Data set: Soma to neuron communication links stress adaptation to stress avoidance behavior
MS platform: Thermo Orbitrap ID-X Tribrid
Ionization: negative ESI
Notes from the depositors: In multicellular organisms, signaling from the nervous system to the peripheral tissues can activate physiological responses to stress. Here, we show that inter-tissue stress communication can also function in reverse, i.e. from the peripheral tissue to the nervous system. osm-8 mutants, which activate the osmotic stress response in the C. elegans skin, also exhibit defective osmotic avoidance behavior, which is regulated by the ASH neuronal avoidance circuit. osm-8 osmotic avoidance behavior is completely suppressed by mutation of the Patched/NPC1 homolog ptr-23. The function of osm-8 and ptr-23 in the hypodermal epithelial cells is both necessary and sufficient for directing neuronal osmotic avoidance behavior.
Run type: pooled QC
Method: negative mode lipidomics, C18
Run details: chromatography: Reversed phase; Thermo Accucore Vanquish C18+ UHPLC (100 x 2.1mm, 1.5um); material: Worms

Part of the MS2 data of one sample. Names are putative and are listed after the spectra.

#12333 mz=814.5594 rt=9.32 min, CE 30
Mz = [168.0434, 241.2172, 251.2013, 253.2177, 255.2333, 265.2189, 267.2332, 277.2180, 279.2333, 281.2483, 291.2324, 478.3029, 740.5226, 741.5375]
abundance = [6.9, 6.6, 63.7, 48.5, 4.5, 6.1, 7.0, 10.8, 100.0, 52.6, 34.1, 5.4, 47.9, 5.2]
label = ["C4H11NO4P-", "C15H29O2-", "C16H27O2-", "C16H29O2-", "C16H31O2-", "", "C17H31O2-", "C18H29O2-", "C18H31O2-", "C18H33O2-", "C19H31O2-", "", "C41H75NO8P- loss of C3H6O2", ""]
#12334 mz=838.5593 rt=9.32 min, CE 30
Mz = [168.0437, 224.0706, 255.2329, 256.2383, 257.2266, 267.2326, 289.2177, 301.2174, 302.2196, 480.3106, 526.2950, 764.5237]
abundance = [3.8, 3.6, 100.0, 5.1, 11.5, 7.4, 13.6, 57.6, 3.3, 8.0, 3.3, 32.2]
label = ["", "", "C16H31O2-", "", "C19H29-", "C17H31O2-", "C19H29O2-", "C20H29O2-", "", "C23H47NO7P-", "", "C43H75NO8P- loss of C3H6O2"]
#12335 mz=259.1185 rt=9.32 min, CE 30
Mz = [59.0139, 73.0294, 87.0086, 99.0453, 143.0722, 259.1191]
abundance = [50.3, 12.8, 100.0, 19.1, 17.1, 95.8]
label = ["C2H3O2-", "C3H5O2- loss of C9H14O4", "C3H3O3- loss of C9H16O3", "C5H7O2- loss of C7H12O4", "C7H11O3- loss of C5H8O3", "C12H19O6- (precursor)"]
#12340 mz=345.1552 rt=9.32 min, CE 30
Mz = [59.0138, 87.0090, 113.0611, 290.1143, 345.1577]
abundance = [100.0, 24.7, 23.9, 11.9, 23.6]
label = ["C2H3O2-", "C3H3O3-", "C6H9O2-", "", "C16H25O8- (precursor)"]
#12341 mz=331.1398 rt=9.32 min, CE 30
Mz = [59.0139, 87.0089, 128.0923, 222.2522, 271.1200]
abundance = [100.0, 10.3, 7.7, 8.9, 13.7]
label = ["C2H3O2-", "C3H3O3-", "", "", ""]
#12348 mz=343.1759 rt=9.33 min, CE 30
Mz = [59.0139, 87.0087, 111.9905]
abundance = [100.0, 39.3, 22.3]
label = ["C2H3O2-", "C3H3O3-", ""]
#12351 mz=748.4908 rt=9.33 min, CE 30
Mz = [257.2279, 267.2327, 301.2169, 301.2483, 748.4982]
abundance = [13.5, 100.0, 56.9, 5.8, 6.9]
label = ["C19H29-", "C17H31O2-", "C20H29O2-", "", "C42H71NO8P- (precursor)"]
#12353 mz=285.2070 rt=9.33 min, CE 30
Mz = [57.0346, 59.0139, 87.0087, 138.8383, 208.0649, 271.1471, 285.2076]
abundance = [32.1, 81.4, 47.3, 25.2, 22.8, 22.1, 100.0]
label = ["C3H5O-", "C2H3O2-", "C3H3O3- loss of C13H26O", "", "", "", "C16H29O4- (precursor)"]
#12359 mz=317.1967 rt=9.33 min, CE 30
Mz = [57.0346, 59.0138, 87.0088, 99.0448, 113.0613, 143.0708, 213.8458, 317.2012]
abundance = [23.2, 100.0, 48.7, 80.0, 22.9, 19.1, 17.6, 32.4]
label = ["C3H5O-", "C2H3O2-", "C3H3O3-", "C5H7O2-", "C6H9O2-", "C7H11O3- loss of C9H18O3", "", ""]
#12362 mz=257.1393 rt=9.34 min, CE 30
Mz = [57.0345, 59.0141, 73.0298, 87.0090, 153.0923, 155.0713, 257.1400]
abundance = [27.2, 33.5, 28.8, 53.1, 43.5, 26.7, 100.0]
label = ["C3H5O-", "C2H3O2- loss of C11H18O3", "C3H5O2- loss of C10H16O3", "C3H3O3- loss of C10H18O2", "C9H13O2- loss of C4H8O3", "C8H11O3- loss of C5H10O2", "C13H21O5- (precursor)"]
#12370 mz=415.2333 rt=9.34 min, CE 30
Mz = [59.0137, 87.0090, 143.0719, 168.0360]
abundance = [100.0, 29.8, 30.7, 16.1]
label = ["C2H3O2-", "C3H3O3-", "C7H11O3-", ""]
#12372 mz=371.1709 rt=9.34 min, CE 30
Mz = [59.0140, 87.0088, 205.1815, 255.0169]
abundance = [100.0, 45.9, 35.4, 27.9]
label = ["C2H3O2-", "C3H3O3-", "", ""]
#12376 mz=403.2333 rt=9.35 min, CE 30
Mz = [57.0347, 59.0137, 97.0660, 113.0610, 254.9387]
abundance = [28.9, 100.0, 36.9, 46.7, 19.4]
label = ["C3H5O-", "C2H3O2-", "C6H9O-", "C6H9O2-", ""]
#12381 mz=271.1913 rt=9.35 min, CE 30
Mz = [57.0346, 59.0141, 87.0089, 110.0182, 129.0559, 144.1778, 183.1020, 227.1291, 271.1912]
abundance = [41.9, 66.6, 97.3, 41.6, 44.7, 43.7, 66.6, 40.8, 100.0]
label = ["C3H5O-", "C2H3O2-", "C3H3O3- loss of C12H24O", "", "C6H9O3- loss of C9H18O", "", "C10H15O3- loss of C5H12O", "C12H19O4- loss of C3H8", "C15H27O4- (precursor)"]
#12399 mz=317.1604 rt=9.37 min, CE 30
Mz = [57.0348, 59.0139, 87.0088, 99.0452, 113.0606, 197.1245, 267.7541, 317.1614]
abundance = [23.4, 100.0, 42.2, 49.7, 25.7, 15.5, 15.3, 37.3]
label = ["C3H5O-", "C2H3O2-", "C3H3O3-", "C5H7O2-", "C6H9O2-", "", "", "C15H25O7- (precursor)"]
#12401 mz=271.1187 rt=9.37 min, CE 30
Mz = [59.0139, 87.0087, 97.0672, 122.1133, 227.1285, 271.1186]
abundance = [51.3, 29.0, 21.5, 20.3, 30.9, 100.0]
label = ["C2H3O2-", "C3H3O3- loss of C10H16O3", "", "", "C12H19O4- loss of CO2", "C13H19O6- (precursor)"]
#12402 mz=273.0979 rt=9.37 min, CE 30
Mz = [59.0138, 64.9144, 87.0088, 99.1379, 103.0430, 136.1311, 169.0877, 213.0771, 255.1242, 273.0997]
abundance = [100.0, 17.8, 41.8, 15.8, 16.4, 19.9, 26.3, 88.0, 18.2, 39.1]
label = ["C2H3O2-", "", "C3H3O3- loss of C9H14O4", "", "", "", "C9H13O3- loss of C3H4O4", "C10H13O5- loss of C2H4O2", "", "C12H17O7- (precursor)"]
#12411 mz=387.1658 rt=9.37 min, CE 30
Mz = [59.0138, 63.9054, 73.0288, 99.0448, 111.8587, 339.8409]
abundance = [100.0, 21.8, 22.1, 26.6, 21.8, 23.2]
label = ["C2H3O2-", "", "C3H5O2-", "C5H7O2-", "", ""]

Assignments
12333 (814.5594): Level 3: PC 34:3 | C42H78NO8P | [M+CH3COO]-.
12334 (838.5593): [M+CH3COO]- of PC 16:0_20:5, C44H78NO8P (rule-based lipid annotation).
12335 (259.1185): Composition C12H19O6-; not identified further. Estimated probability 1.00.
12340 (345.1552): Composition C16H25O8-; not identified further. Estimated probability 0.97.
12341 (331.1398): Composition C15H23O8-; not identified further.
12348 (343.1759): Composition C17H27O7-; not identified further.
12351 (748.4908): Ion C42H71NO8P-, likely [M-H]- of C42H72NO8P; structure open. Estimated probability 0.98.
12353 (285.2070): Composition C16H29O4-; not identified further. Estimated probability 0.98.
12359 (317.1967): Composition C16H29O6-; not identified further.
12362 (257.1393): Composition C13H21O5-; not identified further.
12370 (415.2333): Composition C21H35O8-; not identified further. Estimated probability 0.98.
12372 (371.1709): Composition C18H27O8-; not identified further. Estimated probability 0.90.
12376 (403.2333): Composition C20H35O8-; not identified further. Estimated probability 0.98.
12381 (271.1913): Composition C15H27O4-; not identified further.
12399 (317.1604): Composition C15H25O7-; not identified further. Estimated probability 0.92.
12401 (271.1187): Composition C13H19O6-; not identified further.
12402 (273.0979): Composition C12H17O7-; not identified further. Estimated probability 0.98.
12411 (387.1658): Composition C18H27O9-; not identified further. Estimated probability 0.98.
